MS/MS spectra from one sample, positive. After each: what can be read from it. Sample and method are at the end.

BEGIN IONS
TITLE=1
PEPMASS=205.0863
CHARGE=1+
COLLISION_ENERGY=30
121.0287 2
149.0235 100 C8H5O3+ loss of C4H8
END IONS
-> Composition C12H13O3+; not identified further. Eluted at 10.7 min.

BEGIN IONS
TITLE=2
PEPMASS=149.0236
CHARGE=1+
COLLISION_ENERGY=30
76.0611 1
80.0261 1
93.0335 2 C6H5O+ loss of C2O2
111.0442 1
121.0285 23 C7H5O2+ loss of CO
121.0395 5
139.0540 1
149.0235 100 precursor
END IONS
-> Composition C8H5O3+; not identified further. Eluted at 10.7 min.

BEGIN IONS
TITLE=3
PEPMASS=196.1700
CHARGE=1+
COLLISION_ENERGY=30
81.0698 1 C6H9+
84.0447 1 C4H6NO+
95.0856 1 C7H11+
196.1698 100 precursor
END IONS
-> Composition C12H22NO+; not identified further. Eluted at 10.7 min.

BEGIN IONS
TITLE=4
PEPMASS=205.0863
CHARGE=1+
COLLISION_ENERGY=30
121.0288 2
149.0235 100 C8H5O3+ loss of C4H8
END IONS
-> Composition C12H13O3+; not identified further. Eluted at 10.7 min.
Chance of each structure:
4-acetyl-2-prop-2-enoxybenzaldehyde, C=CCOc1cc(C(C)=O)ccc1C=O as [M+H]+ (6%)
Monobutyl phthalate, CCCCOC(=O)c1ccccc1C(=O)O as [M+H-H2O]+ (4%)
not listed (90%)

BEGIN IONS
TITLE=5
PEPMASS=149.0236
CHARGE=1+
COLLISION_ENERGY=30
93.0337 3 C6H5O+ loss of C2O2
111.0438 1
121.0285 22 C7H5O2+ loss of CO
121.0396 6
149.0236 100 precursor
END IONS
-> Composition C8H5O3+; not identified further. Eluted at 10.7 min.

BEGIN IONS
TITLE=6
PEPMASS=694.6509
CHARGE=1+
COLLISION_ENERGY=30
71.0857 4
81.0700 9 C6H9+
83.0859 4
85.1015 4 C6H13+
95.0859 10 C7H11+
109.1015 9 C8H13+
111.1171 5 C8H15+
121.1014 5 C9H13+
123.1168 4 C9H15+
133.1016 4 C10H13+
135.1170 12 C10H15+
147.1172 18 C11H15+
149.1324 7 C11H17+
161.1328 20 C12H17+
175.1482 8 C13H19+
189.1648 5 C14H21+
203.1804 6 C15H23+
215.1800 6 C16H23+
243.2118 5 C18H27+
257.2267 4 C19H29+
287.2747 4
397.3835 100 C29H49+
END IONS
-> C47H84NO2+; most likely C47H80O2 as [M+NH4]+. No structure assigned. Likely class: Steroids and steroid derivatives. Eluted at 10.7 min.
Chance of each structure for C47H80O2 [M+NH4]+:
CCCCCCCCC=CCC=CCCCCC(=O)OC1CCC2(C)C(=CCC3C2CCC2(C)C(C(C)CCC(CC)C(C)C)CCC32)C1 (in silico) (9%)
CCCCCCCCCC=CC=CCCCCCC(=O)OC1CCC2(C)C(=CCC3C2CCC2(C)C(C(C)CCC(C)C(C)C)CCC32)C1 (4%)
not listed (87%)

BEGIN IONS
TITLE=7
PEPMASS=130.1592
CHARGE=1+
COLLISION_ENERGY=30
74.0964 11 C4H12N+ loss of C4H8
86.0966 1
88.1122 52 C5H14N+ loss of C3H6
106.0864 1
130.1592 100 precursor
END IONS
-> Composition C8H20N+; not identified further. Likely class: Organonitrogen compounds. Eluted at 10.8 min.

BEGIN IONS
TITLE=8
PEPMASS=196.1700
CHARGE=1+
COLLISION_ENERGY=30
81.0699 1 C6H9+
84.0445 1 C4H6NO+
95.0857 1 C7H11+
196.1699 100 precursor
END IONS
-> Composition C12H22NO+; not identified further. Eluted at 10.8 min.

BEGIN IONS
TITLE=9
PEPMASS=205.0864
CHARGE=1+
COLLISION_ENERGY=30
121.0287 2
149.0235 100 C8H5O3+ loss of C4H8
END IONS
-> Composition C12H13O3+; not identified further. Eluted at 10.8 min.
Chance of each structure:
4-acetyl-2-prop-2-enoxybenzaldehyde, C=CCOc1cc(C(C)=O)ccc1C=O as [M+H]+ (6%)
Monobutyl phthalate, CCCCOC(=O)c1ccccc1C(=O)O as [M+H-H2O]+ (4%)
not listed (90%)

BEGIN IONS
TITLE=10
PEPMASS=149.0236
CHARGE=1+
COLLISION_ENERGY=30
93.0337 3 C6H5O+ loss of C2O2
111.0439 1
121.0288 25 C7H5O2+ loss of CO
121.0397 4
149.0236 100 precursor
END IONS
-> Composition C8H5O3+; not identified further. Eluted at 10.8 min.

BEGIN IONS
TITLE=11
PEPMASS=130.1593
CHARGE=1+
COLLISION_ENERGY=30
74.0966 10 C4H12N+ loss of C4H8
80.0116 1
86.0965 1
88.1122 50 C5H14N+ loss of C3H6
130.1592 100 precursor
END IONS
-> Composition C8H20N+; not identified further. Likely class: Organonitrogen compounds. Eluted at 10.8 min.

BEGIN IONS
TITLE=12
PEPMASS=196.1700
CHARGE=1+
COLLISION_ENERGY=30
81.0700 1 C6H9+
84.0446 1 C4H6NO+
95.0860 1 C7H11+
196.1699 100 precursor
END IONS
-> Composition C12H22NO+; not identified further. Eluted at 10.8 min.

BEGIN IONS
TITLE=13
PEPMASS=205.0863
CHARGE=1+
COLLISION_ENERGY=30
121.0287 2
149.0235 100 C8H5O3+ loss of C4H8
END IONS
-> Composition C12H13O3+; not identified further. Eluted at 10.8 min.

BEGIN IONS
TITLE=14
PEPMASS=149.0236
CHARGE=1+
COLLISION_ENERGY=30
93.0335 3 C6H5O+ loss of C2O2
111.0441 1
121.0285 23 C7H5O2+ loss of CO
121.0396 6
149.0236 100 precursor
END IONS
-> Composition C8H5O3+; not identified further. Eluted at 10.8 min.

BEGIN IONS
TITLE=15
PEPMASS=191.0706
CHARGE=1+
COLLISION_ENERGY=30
121.0285 2
149.0236 100 C8H5O3+ loss of C3H6
END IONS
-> Composition C11H11O3+; not identified further. Eluted at 10.8 min.
Chance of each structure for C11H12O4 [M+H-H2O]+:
2-propoxycarbonylbenzoic acid, CCCOC(=O)c1ccccc1C(=O)O (40%)
not listed (60%)

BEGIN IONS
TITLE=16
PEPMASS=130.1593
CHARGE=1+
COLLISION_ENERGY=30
74.0967 11 C4H12N+ loss of C4H8
88.1123 57 C5H14N+ loss of C3H6
109.8860 1
130.1592 100 precursor
END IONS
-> Composition C8H20N+; not identified further. Likely class: Organonitrogen compounds. Eluted at 10.8 min.

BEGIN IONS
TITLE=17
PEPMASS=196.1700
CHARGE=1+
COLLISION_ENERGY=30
84.0447 1 C4H6NO+
95.0860 1 C7H11+
196.1700 100 precursor
END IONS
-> Composition C12H22NO+; not identified further. Eluted at 10.8 min.

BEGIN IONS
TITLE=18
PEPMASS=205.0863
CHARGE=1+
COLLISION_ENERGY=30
121.0287 2
149.0235 100 C8H5O3+ loss of C4H8
END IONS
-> Composition C12H13O3+; not identified further. Eluted at 10.9 min.

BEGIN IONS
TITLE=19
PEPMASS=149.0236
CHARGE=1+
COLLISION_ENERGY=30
93.0337 3 C6H5O+ loss of C2O2
111.0444 1
121.0285 24 C7H5O2+ loss of CO
121.0395 6
149.0236 100 precursor
END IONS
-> Composition C8H5O3+; not identified further. Eluted at 10.9 min.

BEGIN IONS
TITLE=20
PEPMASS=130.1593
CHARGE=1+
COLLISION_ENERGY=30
74.0965 11 C4H12N+ loss of C4H8
87.1062 1
88.1122 59 C5H14N+ loss of C3H6
130.1592 100 precursor
END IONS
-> Composition C8H20N+; not identified further. Likely class: Organonitrogen compounds. Eluted at 10.9 min.

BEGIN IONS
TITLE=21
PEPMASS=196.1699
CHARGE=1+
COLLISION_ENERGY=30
81.0700 1 C6H9+
84.0444 1 C4H6NO+
95.0859 1 C7H11+
196.1699 100 precursor
END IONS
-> Composition C12H22NO+; not identified further. Eluted at 10.9 min.

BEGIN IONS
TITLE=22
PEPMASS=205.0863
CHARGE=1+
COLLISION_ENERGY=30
121.0287 2
149.0235 100 C8H5O3+ loss of C4H8
END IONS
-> Composition C12H13O3+; not identified further. Eluted at 10.9 min.

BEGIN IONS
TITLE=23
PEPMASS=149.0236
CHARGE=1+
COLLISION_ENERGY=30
93.0335 3 C6H5O+ loss of C2O2
97.9568 1
101.9297 1
111.0441 1
121.0285 23 C7H5O2+ loss of CO
121.0395 5
149.0236 100 precursor
END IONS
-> Composition C8H5O3+; not identified further. Eluted at 10.9 min.

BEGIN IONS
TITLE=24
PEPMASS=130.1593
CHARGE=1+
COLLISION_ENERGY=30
74.0966 12 C4H12N+ loss of C4H8
84.0443 2
88.1123 51 C5H14N+ loss of C3H6
89.0560 1
130.1593 100 precursor
END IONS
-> Composition C8H20N+; not identified further. Likely class: Organonitrogen compounds. Eluted at 10.9 min.

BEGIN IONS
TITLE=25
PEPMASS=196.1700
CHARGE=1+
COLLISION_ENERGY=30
81.0700 1 C6H9+
84.0446 1 C4H6NO+
95.0856 1 C7H11+
196.1699 100 precursor
END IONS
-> Composition C12H22NO+; not identified further. Eluted at 10.9 min.

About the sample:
Species: Arabidopsis thaliana
Instrument: Thermo Q Exactive HF hybrid Orbitrap
Sample: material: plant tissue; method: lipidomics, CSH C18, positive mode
Dataset: Arabidopsis Nit1 knockout metabolomics
